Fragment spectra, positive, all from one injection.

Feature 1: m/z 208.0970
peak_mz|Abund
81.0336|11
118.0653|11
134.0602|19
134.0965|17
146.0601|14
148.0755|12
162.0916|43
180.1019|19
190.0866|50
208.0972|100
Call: Composition C11H14NO3+; not identified further. RT = 0.7 min.
Peak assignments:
  208.0972: precursor
  190.0866: C11H12NO2+ (H2O lost)
  180.1019: C10H14NO2+ (CO lost)
  162.0916: C10H12NO+ (CH2O2 lost)
  148.0755: C9H10NO+ (C2H4O2 lost)
  146.0601: C9H8NO+ (C2H6O2 lost)
  134.0965: C9H12N+ (C2H2O3 lost)
  134.0602: C8H8NO+ (C3H6O2 lost)
  118.0653: C8H8N+ (C3H6O3 lost)
  81.0336: C5H5O+

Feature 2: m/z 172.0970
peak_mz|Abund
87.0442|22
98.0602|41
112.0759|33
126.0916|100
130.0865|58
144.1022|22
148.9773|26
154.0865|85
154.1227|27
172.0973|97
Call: Ion C8H14NO3+, likely [M+H]+ of C8H13NO3; structure open. RT = 0.7 min.
Peak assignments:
  172.0973: precursor
  154.0865: C8H12NO2+ (H2O lost)
  144.1022: C7H14NO2+ (CO lost)
  130.0865: C6H12NO2+ (C2H2O lost)
  126.0916: C7H12NO+ (CH2O2 lost)
  112.0759: C6H10NO+ (C2H4O2 lost)
  98.0602: C5H8NO+ (C3H6O2 lost)
  87.0442: C4H7O2+ (C4H7NO lost)

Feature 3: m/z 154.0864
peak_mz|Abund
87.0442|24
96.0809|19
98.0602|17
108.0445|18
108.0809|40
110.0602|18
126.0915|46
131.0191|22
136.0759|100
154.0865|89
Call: Composition C8H12NO2+; not identified further. RT = 0.8 min.
Peak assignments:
  154.0865: precursor
  136.0759: C8H10NO+ (H2O lost)
  126.0915: C7H12NO+ (CO lost)
  110.0602: C6H8NO+ (C2H4O lost)
  108.0809: C7H10N+ (CH2O2 lost)
  108.0445: C6H6NO+ (C2H6O lost)
  98.0602: C5H8NO+ (C3H4O lost)
  96.0809: C6H10N+ (C2H2O2 lost)
  87.0442: C4H7O2+ (C4H5N lost)

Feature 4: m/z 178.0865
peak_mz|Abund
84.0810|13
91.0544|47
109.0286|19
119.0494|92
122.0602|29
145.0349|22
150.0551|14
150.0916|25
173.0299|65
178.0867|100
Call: Composition C10H12NO2+; not identified further. RT = 0.8 min.
Candidates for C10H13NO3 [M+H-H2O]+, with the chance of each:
  N-Acetyldopamine, CC(=O)NCCc1ccc(O)c(O)c1, p=0.29
  none of these, p=0.71
Peak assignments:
  178.0867: precursor
  150.0916: C9H12NO+ (CO lost)
  150.0551: C8H8NO2+ (C2H4 lost)
  122.0602: C7H8NO+ (C3H4O lost)
  119.0494: C8H7O+ (C2H5NO lost)
  109.0286: C6H5O2+ (C4H7N lost)
  91.0544: C7H7+ (C3H5NO2 lost)

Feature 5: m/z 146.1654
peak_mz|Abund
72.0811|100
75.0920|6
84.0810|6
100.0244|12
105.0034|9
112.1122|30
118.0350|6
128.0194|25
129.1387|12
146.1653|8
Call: Best structure, with high confidence: spermidine, NCCCCNCCCN (C7H19N3, [M+H]+). Likely class: Organonitrogen compounds. RT = 0.8 min.
Candidates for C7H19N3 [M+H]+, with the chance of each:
  spermidine, NCCCCNCCCN, p=0.92
  none of these, p=0.08
Peak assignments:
  146.1653: precursor
  129.1387: C7H17N2+ (NH3 lost)
  75.0920: C3H11N2+ (C4H9N lost)
  72.0811: C4H10N+ (*CCCCN)

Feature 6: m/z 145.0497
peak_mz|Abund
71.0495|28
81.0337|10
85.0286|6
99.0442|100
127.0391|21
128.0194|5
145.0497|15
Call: Composition C6H9O4+; not identified further. RT = 0.8 min.
Peak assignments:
  145.0497: precursor
  127.0391: C6H7O3+ (H2O lost)
  99.0442: C5H7O2+ (CH2O2 lost)
  85.0286: C4H5O2+ (C2H4O2 lost)
  81.0337: C5H5O+ (CH2O2 + H2O lost)
  71.0495: C4H7O+ (C2H2O3 lost)

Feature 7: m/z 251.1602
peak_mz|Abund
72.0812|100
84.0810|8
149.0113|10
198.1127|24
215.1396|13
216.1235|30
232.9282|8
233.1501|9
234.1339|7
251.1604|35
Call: Ion C10H23N2O5+, likely [M+H]+ of C10H22N2O5; structure open. Likely class: Organooxygen compounds. RT = 0.8 min.
Candidates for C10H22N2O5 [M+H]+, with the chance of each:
  NCCCCNCC(=O)C(O)C(O)C(O)CO (in silico), p=0.05
  NCCCCNC1C(O)OC(CO)C(O)C1O (in silico), p=0.04
  NCCCCNCC1(O)OC(CO)C(O)C1O (in silico), p=0.04
  NCCCCNC(C=O)C(O)C(O)C(O)CO (in silico), p=0.03
  none of these, p=0.84
Peak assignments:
  251.1604: precursor
  234.1339: C10H20NO5+ (NH3 lost)
  233.1501: C10H21N2O4+ (H2O lost)
  216.1235: C10H18NO4+ (H2O + NH3 lost)
  215.1396: C10H19N2O3+ (2 H2O lost)
  198.1127: C10H16NO3+ (2 H2O + NH3 lost)
  84.0810: C5H10N+
  72.0812: C4H10N+

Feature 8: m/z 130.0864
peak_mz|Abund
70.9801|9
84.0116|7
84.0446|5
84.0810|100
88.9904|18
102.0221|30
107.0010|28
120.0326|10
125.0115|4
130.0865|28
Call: Ion C6H12NO2+, likely [M+H]+ of C6H11NO2; structure open. Likely class: Carboxylic acids and derivatives. RT = 0.8 min.
Candidates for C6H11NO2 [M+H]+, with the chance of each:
  Pipecolic acid, O=C(O)C1CCCCN1, p=0.12
  cycloleucine, NC1(C(=O)O)CCCC1, p=0.05
  2-iminohexanoic acid, CCCCC(=N)C(=O)O, p=0.03
  none of these, p=0.80
Peak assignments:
  130.0865: precursor
  84.0810: C5H10N+ (CH2O2 lost)
  84.0446: C4H6NO+ (C2H6O lost)

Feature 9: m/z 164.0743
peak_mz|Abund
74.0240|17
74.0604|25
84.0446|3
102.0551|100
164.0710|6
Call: Composition C6H14NO2S+; not identified further. Likely class: Carboxylic acids and derivatives. RT = 0.9 min.
Peak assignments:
  102.0551: C4H8NO2+ (C2H6S lost)
  74.0604: C3H8NO+ (C3H6OS lost)
  74.0240: C2H4NO2+ (C4H10S lost)

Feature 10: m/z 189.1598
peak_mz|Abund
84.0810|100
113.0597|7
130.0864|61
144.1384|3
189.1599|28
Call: Composition C9H21N2O2+; not identified further. Likely class: Carboxylic acids and derivatives. RT = 1.0 min.
Peak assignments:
  189.1599: precursor
  130.0864: C6H12NO2+ (C3H9N lost)
  84.0810: C5H10N+

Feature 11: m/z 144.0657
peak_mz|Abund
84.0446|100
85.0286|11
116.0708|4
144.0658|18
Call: Ion C6H10NO3+, likely [M+H]+ of C6H9NO3; structure open. RT = 1.1 min.
Candidates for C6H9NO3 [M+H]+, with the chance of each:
  Methyl L-pyroglutamate, COC(=O)C1CCC(O)=N1, p=0.47
  methyl 2-methyl-4,5-dihydro-1,3-oxazole-4-carboxylate, COC(=O)C1COC(C)=N1, p=0.04
  3-acetyl-4-hydroxypyrrolidin-2-one, CC(=O)C1C(=O)NCC1O, p=0.03
  none of these, p=0.46
Peak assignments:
  144.0658: precursor
  85.0286: C4H5O2+ (C2H5NO lost)
  84.0446: C4H6NO+ (C2H4O2 lost)

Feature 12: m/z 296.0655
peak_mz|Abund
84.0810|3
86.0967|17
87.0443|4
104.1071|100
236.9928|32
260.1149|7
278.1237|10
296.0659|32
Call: Best structure, with high confidence: Glycero-3-phosphocholine, C[N+](C)(C)CCOP(=O)([O-])OCC(O)CO (C8H20NO6P, [M+K]+). Likely class: Glycerophospholipids. RT = 1.1 min.
Candidates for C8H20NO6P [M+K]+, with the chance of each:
  Glycero-3-phosphocholine, C[N+](C)(C)CCOP(=O)([O-])OCC(O)CO, p=0.92
  none of these, p=0.08
Peak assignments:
  296.0659: precursor
  236.9928: C5H11KO6P+ (*CCOP(=O)([O-])OCC(O)CO)
  104.1071: C5H14NO+ choline
  87.0443: C4H7O2+
  86.0967: C5H12N+

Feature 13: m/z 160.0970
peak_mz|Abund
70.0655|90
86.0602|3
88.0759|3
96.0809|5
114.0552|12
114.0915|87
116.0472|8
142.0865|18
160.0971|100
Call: Composition C7H14NO3+; not identified further. Likely class: Carboxylic acids and derivatives. RT = 1.2 min.
Peak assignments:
  160.0971: precursor
  142.0865: C7H12NO2+ (H2O lost)
  114.0915: C6H12NO+ (CH2O2 lost)
  114.0552: C5H8NO2+ (C2H6O lost)
  96.0809: C6H10N+ (CH2O2 + H2O lost)
  70.0655: C4H8N+ (C3H6O3 lost)

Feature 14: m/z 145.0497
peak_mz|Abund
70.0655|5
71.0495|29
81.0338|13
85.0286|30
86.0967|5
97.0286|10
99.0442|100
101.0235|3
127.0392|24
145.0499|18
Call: Composition C6H9O4+; not identified further. RT = 1.2 min.
Peak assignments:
  145.0499: precursor
  127.0392: C6H7O3+ (H2O lost)
  99.0442: C5H7O2+ (CH2O2 lost)
  97.0286: C5H5O2+ (CH4O2 lost)
  85.0286: C4H5O2+ (C2H4O2 lost)
  81.0338: C5H5O+ (CH2O2 + H2O lost)
  71.0495: C4H7O+ (C2H2O3 lost)

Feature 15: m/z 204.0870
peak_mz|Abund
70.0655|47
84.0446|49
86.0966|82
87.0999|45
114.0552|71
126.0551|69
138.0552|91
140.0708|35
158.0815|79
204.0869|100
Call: Composition C8H14NO5+; not identified further. RT = 1.2 min.
Candidates, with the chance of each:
  CN(C=O)C1C(O)OC(CO)C(O)C1O as [M+H-H2O]+, p=0.14
  CC1=NC2C(O1)OC(CO)C(O)C2O as [M+H]+, p=0.04
  none of these, p=0.82
Peak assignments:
  204.0869: precursor
  158.0815: C7H12NO3+ (CH2O2 lost)
  140.0708: C7H10NO2+ (CH2O2 + H2O lost)
  138.0552: C7H8NO2+ (CH6O3 lost)
  126.0551: C6H8NO2+ (C2H6O3 lost)
  114.0552: C5H8NO2+ (C3H6O3 lost)
  86.0966: C5H12N+
  84.0446: C4H6NO+
  70.0655: C4H8N+

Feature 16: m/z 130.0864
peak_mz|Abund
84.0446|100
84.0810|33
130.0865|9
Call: Composition C6H12NO2+; not identified further. Likely class: Carboxylic acids and derivatives. May be an in-source fragment. RT = 1.2 min.
Peak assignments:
  130.0865: precursor
  84.0810: C5H10N+ (CH2O2 lost)
  84.0446: C4H6NO+ (C2H6O lost)

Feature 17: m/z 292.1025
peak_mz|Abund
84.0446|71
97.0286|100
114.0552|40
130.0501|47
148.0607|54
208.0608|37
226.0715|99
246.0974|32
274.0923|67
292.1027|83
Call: Composition C11H18NO8+; not identified further. Likely class: Carboxylic acids and derivatives. RT = 1.2 min.
Peak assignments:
  292.1027: precursor
  274.0923: C11H16NO7+ (H2O lost)
  246.0974: C10H16NO6+ (CH2O2 lost)
  226.0715: C10H12NO5+ (CH6O3 lost)
  208.0608: C10H10NO4+ (CH8O4 lost)
  148.0607: C5H10NO4+
  130.0501: C5H8NO3+
  114.0552: C5H8NO2+
  97.0286: C5H5O2+
  84.0446: C4H6NO+

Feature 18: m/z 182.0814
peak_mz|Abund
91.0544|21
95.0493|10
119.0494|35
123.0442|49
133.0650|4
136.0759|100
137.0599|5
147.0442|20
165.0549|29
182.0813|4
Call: Composition C9H12NO3+; not identified further. Likely class: Carboxylic acids and derivatives. RT = 1.2 min.
Peak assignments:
  182.0813: precursor
  165.0549: C9H9O3+ (NH3 lost)
  147.0442: C9H7O2+ (H2O + NH3 lost)
  137.0599: C8H9O2+ (CH3NO lost)
  136.0759: C8H10NO+ (CH2O2 lost)
  123.0442: C7H7O2+ (C2H5NO lost)
  119.0494: C8H7O+ (CH5NO2 lost)
  95.0493: C6H7O+ (C3H5NO2 lost)
  91.0544: C7H7+ (C2H5NO3 lost)

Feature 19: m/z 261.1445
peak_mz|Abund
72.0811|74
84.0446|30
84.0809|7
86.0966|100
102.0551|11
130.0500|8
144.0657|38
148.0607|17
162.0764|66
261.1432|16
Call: Ion C11H21N2O5+, likely [M+H]+ of C11H20N2O5; structure open. RT = 1.2 min.
Peak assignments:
  261.1432: precursor
  162.0764: C6H12NO4+ (C5H9NO lost)
  148.0607: C5H10NO4+
  144.0657: C6H10NO3+
  130.0500: C5H8NO3+
  102.0551: C4H8NO2+
  86.0966: C5H12N+
  84.0809: C5H10N+
  84.0446: C4H6NO+
  72.0811: C4H10N+

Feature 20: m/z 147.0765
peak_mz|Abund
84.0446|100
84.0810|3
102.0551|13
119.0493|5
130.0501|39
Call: [M+H]+ of Glutamine (C5H10N2O3); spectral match. N=C(O)CCC(N)C(=O)O. RT = 1.2 min.
Peak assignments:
  130.0501: C5H8NO3+ (NH3 lost)
  102.0551: C4H8NO2+ (CH3NO lost)
  84.0446: C4H6NO+ (CH5NO2 lost)

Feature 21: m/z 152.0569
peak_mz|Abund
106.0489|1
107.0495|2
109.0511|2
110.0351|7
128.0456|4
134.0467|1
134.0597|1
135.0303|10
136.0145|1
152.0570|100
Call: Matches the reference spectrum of guanine. Formula C5H5N5O, ion [M+H]+, structure Nc1nc(O)c2[nH]cnc2n1. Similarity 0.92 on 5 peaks. RT = 1.2 min.
Peak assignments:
  152.0570: precursor
  135.0303: C5H3N4O+ (NH3 lost)
  134.0467: C5H4N5+ (H2O lost)
  110.0351: C4H4N3O+ (CH2N2 lost)
  109.0511: C4H5N4+ (HNCO lost)

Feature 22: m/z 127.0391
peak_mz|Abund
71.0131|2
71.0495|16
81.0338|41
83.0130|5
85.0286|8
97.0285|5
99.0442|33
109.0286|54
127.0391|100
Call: Level 3: related to the [M+H]+ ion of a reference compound, Cc1cc(O)c(C)o1, with +O -H2 (+13.9793 Da). (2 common, 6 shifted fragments) Formula C6H6O3, [M+H]+. Most simply CH2 oxidized to a carbonyl, position undetermined. The link is tentative. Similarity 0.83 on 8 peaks. RT = 1.2 min.
Peak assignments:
  127.0391: precursor
  109.0286: C6H5O2+ (H2O lost)
  99.0442: C5H7O2+ (CO lost)
  85.0286: C4H5O2+ (C2H2O lost)
  83.0130: C4H3O2+ (C2H4O lost)
  81.0338: C5H5O+ (CH2O2 lost)
  71.0495: C4H7O+ (C2O2 lost)
  71.0131: C3H3O2+ (C3H4O lost)

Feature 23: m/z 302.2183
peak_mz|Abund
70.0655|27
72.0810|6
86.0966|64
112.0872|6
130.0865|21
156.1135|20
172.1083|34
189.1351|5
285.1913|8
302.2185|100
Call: Ion C13H28N5O3+, likely [M+H]+ of C13H27N5O3; structure open. RT = 1.2 min.
Peak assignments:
  302.2185: precursor
  285.1913: C13H25N4O3+ (NH3 lost)
  189.1351: C7H17N4O2+
  172.1083: C7H14N3O2+
  156.1135: C7H14N3O+
  130.0865: C6H12NO2+
  112.0872: C5H10N3+
  86.0966: C5H12N+
  72.0810: C4H10N+
  70.0655: C4H8N+

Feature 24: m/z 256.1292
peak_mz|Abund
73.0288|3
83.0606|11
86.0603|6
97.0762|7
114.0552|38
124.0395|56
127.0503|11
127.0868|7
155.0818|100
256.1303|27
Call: Composition C11H18N3O4+; not identified further. RT = 1.3 min.
Peak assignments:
  256.1303: precursor
  155.0818: C7H11N2O2+
  127.0868: C6H11N2O+
  127.0503: C5H7N2O2+
  124.0395: C6H6NO2+
  114.0552: C5H8NO2+
  97.0762: C5H9N2+
  86.0603: C4H8NO+
  83.0606: C4H7N2+

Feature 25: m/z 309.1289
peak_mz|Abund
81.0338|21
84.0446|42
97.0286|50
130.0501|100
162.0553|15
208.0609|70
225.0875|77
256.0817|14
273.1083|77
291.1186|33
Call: Ion C11H21N2O8+, likely [M+H]+ of C11H20N2O8; structure open. RT = 1.3 min.
Candidates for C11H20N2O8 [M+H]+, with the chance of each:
  NC(=O)CCC(NCC(=O)C(O)C(O)C(O)CO)C(=O)O, p=0.45
  NC(=O)CCC(NC(C=O)C(O)C(O)C(O)CO)C(=O)O (in silico), p=0.03
  none of these, p=0.52
Peak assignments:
  291.1186: C11H19N2O7+ (H2O lost)
  273.1083: C11H17N2O6+ (2 H2O lost)
  256.0817: C11H14NO6+ (2 H2O + NH3 lost)
  225.0875: C10H13N2O4+ (CH8O4 lost)
  208.0609: C10H10NO4+
  162.0553: C9H8NO2+
  130.0501: C5H8NO3+
  97.0286: C5H5O2+
  84.0446: C4H6NO+
  81.0338: C5H5O+

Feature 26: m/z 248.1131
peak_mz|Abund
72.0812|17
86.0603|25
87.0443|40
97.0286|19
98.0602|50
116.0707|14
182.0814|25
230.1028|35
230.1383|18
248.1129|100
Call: Composition C10H18NO6+; not identified further. Likely class: Carboxylic acids and derivatives. RT = 1.3 min.
Peak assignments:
  248.1129: precursor
  230.1028: C10H16NO5+ (H2O lost)
  182.0814: C9H12NO3+ (CH6O3 lost)
  116.0707: C5H10NO2+
  98.0602: C5H8NO+
  97.0286: C5H5O2+
  87.0443: C4H7O2+
  86.0603: C4H8NO+
  72.0812: C4H10N+

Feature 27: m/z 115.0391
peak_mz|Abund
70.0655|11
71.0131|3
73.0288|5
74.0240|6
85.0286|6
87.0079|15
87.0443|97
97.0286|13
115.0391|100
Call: Level 4: C5H7O3+. RT = 1.3 min.
Peak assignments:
  115.0391: precursor
  97.0286: C5H5O2+ (H2O lost)
  87.0443: C4H7O2+ (CO lost)
  87.0079: C3H3O3+ (C2H4 lost)
  85.0286: C4H5O2+ (CH2O lost)
  73.0288: C3H5O2+ (C2H2O lost)

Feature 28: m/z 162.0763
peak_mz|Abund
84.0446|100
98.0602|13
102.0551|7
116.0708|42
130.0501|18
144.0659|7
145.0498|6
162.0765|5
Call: C6H11NO4, seen as [M+H]+. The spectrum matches Glutamic acid gamma methyl ester, COC(=O)CCC(N)C(=O)O (MSI level 2). Isomers are not excluded. RT = 1.4 min.
Peak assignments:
  162.0765: precursor
  145.0498: C6H9O4+ (NH3 lost)
  144.0659: C6H10NO3+ (H2O lost)
  130.0501: C5H8NO3+ (CH4O lost)
  116.0708: C5H10NO2+ (CH2O2 lost)
  102.0551: C4H8NO2+ (*CCC(N)C(=O)O)
  98.0602: C5H8NO+ (CH2O2 + H2O lost)
  84.0446: C4H6NO+ (C2H6O3 lost)

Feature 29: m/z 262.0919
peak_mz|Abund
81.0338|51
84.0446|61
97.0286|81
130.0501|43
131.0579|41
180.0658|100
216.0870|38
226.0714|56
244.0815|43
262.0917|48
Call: Composition C10H16NO7+; not identified further. RT = 1.4 min.
Peak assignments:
  262.0917: precursor
  244.0815: C10H14NO6+ (H2O lost)
  226.0714: C10H12NO5+ (2 H2O lost)
  216.0870: C9H14NO5+ (CH2O2 lost)
  180.0658: C9H10NO3+ (CH6O4 lost)
  130.0501: C5H8NO3+
  97.0286: C5H5O2+
  84.0446: C4H6NO+
  81.0338: C5H5O+

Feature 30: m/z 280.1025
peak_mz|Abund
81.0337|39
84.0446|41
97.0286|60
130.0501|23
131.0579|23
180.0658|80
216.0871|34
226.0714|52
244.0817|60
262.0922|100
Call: Ion C10H18NO8+, likely [M+H]+ of C10H17NO8; structure open. Likely class: Carboxylic acids and derivatives. RT = 1.4 min.
Candidates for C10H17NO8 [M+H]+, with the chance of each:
  O=C(O)CCC(NCC1(O)OCC(O)C1O)C(=O)O (in silico), p=0.07
  O=C(O)CCC(NCC(=O)C(O)C(O)CO)C(=O)O (in silico), p=0.04
  NC(CCC(=O)O)C(=O)OCC1OC(O)C(O)C1O, p=0.04
  none of these, p=0.85
Peak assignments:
  262.0922: C10H16NO7+ (H2O lost)
  244.0817: C10H14NO6+ (2 H2O lost)
  226.0714: C10H12NO5+ (3 H2O lost)
  216.0871: C9H14NO5+ (CH2O2 + H2O lost)
  180.0658: C9H10NO3+
  130.0501: C5H8NO3+
  97.0286: C5H5O2+
  84.0446: C4H6NO+
  81.0337: C5H5O+

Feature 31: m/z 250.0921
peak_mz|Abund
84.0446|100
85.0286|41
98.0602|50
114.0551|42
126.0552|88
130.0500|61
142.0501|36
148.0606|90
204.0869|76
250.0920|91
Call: Composition C9H16NO7+; not identified further. Likely class: Carboxylic acids and derivatives. RT = 1.4 min.
Peak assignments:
  250.0920: precursor
  204.0869: C8H14NO5+ (CH2O2 lost)
  148.0606: C5H10NO4+
  142.0501: C6H8NO3+
  130.0500: C5H8NO3+
  126.0552: C6H8NO2+
  114.0551: C5H8NO2+
  98.0602: C5H8NO+
  85.0286: C4H5O2+
  84.0446: C4H6NO+

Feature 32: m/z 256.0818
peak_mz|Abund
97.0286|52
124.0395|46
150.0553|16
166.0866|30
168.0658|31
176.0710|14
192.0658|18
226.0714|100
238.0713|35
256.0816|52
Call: Composition C11H14NO6+; not identified further. RT = 1.4 min.
Candidates, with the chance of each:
  ribosylnicotinic acid, O=C([O-])c1ccc[n+](C2OC(CO)C(O)C2O)c1 as [M+H]+, p=0.07
  O=C(CN1C(=O)CCC1C(=O)O)C(O)C(O)C(O)CO as [M+H-2H2O]+, p=0.03
  none of these, p=0.90
Peak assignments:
  256.0816: precursor
  238.0713: C11H12NO5+ (H2O lost)
  226.0714: C10H12NO5+ (CH2O lost)
  192.0658: C10H10NO3+ (CH2O2 + H2O lost)
  176.0710: C10H10NO2+ (CH4O4 lost)
  168.0658: C8H10NO3+ (C3H4O3 lost)
  166.0866: C9H12NO2+ (C2H2O4 lost)
  150.0553: C8H8NO2+
  124.0395: C6H6NO2+
  97.0286: C5H5O2+

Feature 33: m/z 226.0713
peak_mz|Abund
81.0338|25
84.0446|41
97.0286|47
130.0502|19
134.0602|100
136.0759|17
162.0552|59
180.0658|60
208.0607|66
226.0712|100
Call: Composition C10H12NO5+; not identified further. Likely class: Carboxylic acids and derivatives. RT = 1.5 min.
Peak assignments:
  226.0712: precursor
  208.0607: C10H10NO4+ (H2O lost)
  180.0658: C9H10NO3+ (CH2O2 lost)
  162.0552: C9H8NO2+ (CH2O2 + H2O lost)
  136.0759: C8H10NO+ (C2H2O4 lost)
  134.0602: C8H8NO+ (C2H4O4 lost)
  130.0502: C5H8NO3+ (C5H4O2 lost)
  97.0286: C5H5O2+
  84.0446: C4H6NO+
  81.0338: C5H5O+

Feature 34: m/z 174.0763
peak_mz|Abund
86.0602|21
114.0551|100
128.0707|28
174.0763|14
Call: Ion C7H12NO4+, likely [M+H]+ of C7H11NO4; structure open. RT = 1.5 min.
Candidates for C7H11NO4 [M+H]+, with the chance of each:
  O=C(O)CCN1CCC1C(=O)O (in silico), p=0.17
  5-carboxymethylproline, O=C(O)CC1CCC(C(=O)O)N1, p=0.04
  none of these, p=0.79
Peak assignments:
  174.0763: precursor
  128.0707: C6H10NO2+ (CH2O2 lost)
  114.0551: C5H8NO2+ (C2H4O2 lost)
  86.0602: C4H8NO+ (C3H4O3 lost)

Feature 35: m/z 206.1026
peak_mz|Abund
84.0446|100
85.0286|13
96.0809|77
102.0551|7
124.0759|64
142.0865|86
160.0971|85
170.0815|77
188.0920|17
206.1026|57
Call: Ion C8H16NO5+, likely [M+H]+ of C8H15NO5; structure open. RT = 1.5 min.
Peak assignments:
  206.1026: precursor
  188.0920: C8H14NO4+ (H2O lost)
  170.0815: C8H12NO3+ (2 H2O lost)
  160.0971: C7H14NO3+ (CH2O2 lost)
  142.0865: C7H12NO2+ (CH2O2 + H2O lost)
  124.0759: C7H10NO+ (CH6O4 lost)
  102.0551: C4H8NO2+
  96.0809: C6H10N+
  85.0286: C4H5O2+
  84.0446: C4H6NO+

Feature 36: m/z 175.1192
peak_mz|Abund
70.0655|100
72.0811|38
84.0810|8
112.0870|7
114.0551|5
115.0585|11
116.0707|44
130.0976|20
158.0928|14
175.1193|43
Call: Composition C6H15N4O2+; not identified further. Likely class: Carboxylic acids and derivatives. RT = 1.5 min.
Peak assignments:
  175.1193: precursor
  158.0928: C6H12N3O2+ (NH3 lost)
  130.0976: C5H12N3O+ (CH3NO lost)
  116.0707: C5H10NO2+ (CH5N3 lost)
  114.0551: C5H8NO2+ (CH7N3 lost)
  112.0870: C5H10N3+ (CH5NO2 lost)
  84.0810: C5H10N+ (CH5N3O2 lost)
  72.0811: C4H10N+
  70.0655: C4H8N+

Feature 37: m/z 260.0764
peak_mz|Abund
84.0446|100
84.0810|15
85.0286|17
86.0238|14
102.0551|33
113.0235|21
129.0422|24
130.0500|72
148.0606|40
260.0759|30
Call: Composition C10H14NO7+; not identified further. Likely class: Carboxylic acids and derivatives. RT = 1.5 min.
Peak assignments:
  260.0759: precursor
  148.0606: C5H10NO4+
  130.0500: C5H8NO3+
  113.0235: C5H5O3+
  102.0551: C4H8NO2+
  86.0238: C3H4NO2+
  85.0286: C4H5O2+
  84.0810: C5H10N+
  84.0446: C4H6NO+

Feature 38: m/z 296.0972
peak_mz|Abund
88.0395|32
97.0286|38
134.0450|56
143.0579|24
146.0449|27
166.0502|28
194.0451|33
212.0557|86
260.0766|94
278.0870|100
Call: Ion C10H18NO9+, likely [M+H]+ of C10H17NO9; structure open. RT = 1.6 min.
Candidates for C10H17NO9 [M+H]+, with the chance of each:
  O=C(O)CC(NCC(=O)C(O)C(O)C(O)CO)C(=O)O, p=0.27
  O=C(O)CC(NCC1(O)OC(CO)C(O)C1O)C(=O)O, p=0.06
  none of these, p=0.67
Peak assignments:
  278.0870: C10H16NO8+ (H2O lost)
  260.0766: C10H14NO7+ (2 H2O lost)
  212.0557: C9H10NO5+ (CH8O4 lost)
  194.0451: C9H8NO4+
  166.0502: C8H8NO3+
  146.0449: C5H8NO4+
  134.0450: C4H8NO4+
  97.0286: C5H5O2+
  88.0395: C3H6NO2+

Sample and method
Organism or sample type: Solanum lycopersicum
Mass spectrometer: Q Exactive
Method: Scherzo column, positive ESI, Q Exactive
Material: Skin
Extract: methanol-water (1:1)
Dataset: Tomato Endophyte Positive Mode
Tags: Tomato, Endophyte
MassIVE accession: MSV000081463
